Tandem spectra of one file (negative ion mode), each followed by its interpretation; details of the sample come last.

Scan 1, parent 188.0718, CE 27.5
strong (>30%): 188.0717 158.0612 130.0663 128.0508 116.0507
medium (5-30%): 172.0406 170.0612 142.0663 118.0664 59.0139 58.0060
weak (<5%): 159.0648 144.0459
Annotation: The ion is C11H10NO2-. Class: Indoles and derivatives.
Fragment ions: 59.0139 = C2H3O2- | 116.0507 = C8H6N- (C3H4O2 lost) | 118.0664 = C8H8N- (C3H2O2 lost) | 128.0508 = C9H6N- (C2H4O2 lost) | 130.0663 = C9H8N- (C2H2O2 lost) | 142.0663 = C10H8N- (CH2O2 lost) | 144.0459 = C9H6NO- (C2H4O lost) | 158.0612 = C10H8NO- (CH2O lost) | 170.0612 = C11H8NO- (H2O lost) | 172.0406 = C10H6NO2- (CH4 lost) | 188.0717 = precursor

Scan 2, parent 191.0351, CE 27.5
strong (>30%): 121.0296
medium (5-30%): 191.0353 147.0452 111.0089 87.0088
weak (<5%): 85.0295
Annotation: Ion C10H7O4-, likely [M-H]- of C10H8O4; structure open.
Fragment ions: 87.0088 = C3H3O3- | 111.0089 = C5H3O3- (C5H4O lost) | 121.0296 = C7H5O2- (C3H2O2 lost) | 147.0452 = C9H7O2- (CO2 lost) | 191.0353 = precursor

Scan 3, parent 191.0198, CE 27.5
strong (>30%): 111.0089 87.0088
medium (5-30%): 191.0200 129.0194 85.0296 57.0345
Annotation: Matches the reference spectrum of Citric acid. Formula C6H8O7, ion [M-H]-, structure O=C(O)CC(O)(CC(=O)O)C(=O)O. Belongs to Organic acids and derivatives / Carboxylic acids and derivatives.
Fragment ions: 57.0345 = C3H5O- | 85.0296 = C4H5O2- | 87.0088 = C3H3O3- | 111.0089 = C5H3O3- (CH4O4 lost) | 129.0194 = C5H5O4- (CH2O3 lost) | 191.0200 = precursor

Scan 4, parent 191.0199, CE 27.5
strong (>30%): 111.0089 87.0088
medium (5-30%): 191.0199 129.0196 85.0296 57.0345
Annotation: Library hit: Citric acid; C6H8O7; [M-H]-; O=C(O)CC(O)(CC(=O)O)C(=O)O. No standard was run, so an isomer is possible. Compound class: Organic acids and derivatives / Carboxylic acids and derivatives.
Fragment ions: 57.0345 = C3H5O- | 85.0296 = C4H5O2- | 87.0088 = C3H3O3- | 111.0089 = C5H3O3- (CH4O4 lost) | 129.0196 = C5H5O4- (CH2O3 lost) | 191.0199 = precursor

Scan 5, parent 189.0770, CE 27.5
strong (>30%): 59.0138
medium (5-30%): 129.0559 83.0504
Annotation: The ion is C8H13O5-.
Fragment ions: 59.0138 = C2H3O2- | 83.0504 = C5H7O- | 129.0559 = C6H9O3- (C2H4O2 lost)

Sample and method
Source given for the study: Raphanus sativus
MS platform: Q Exactive
Study: Reference metabolome of Raphanus sativus, several tissues, redundant spectra removed
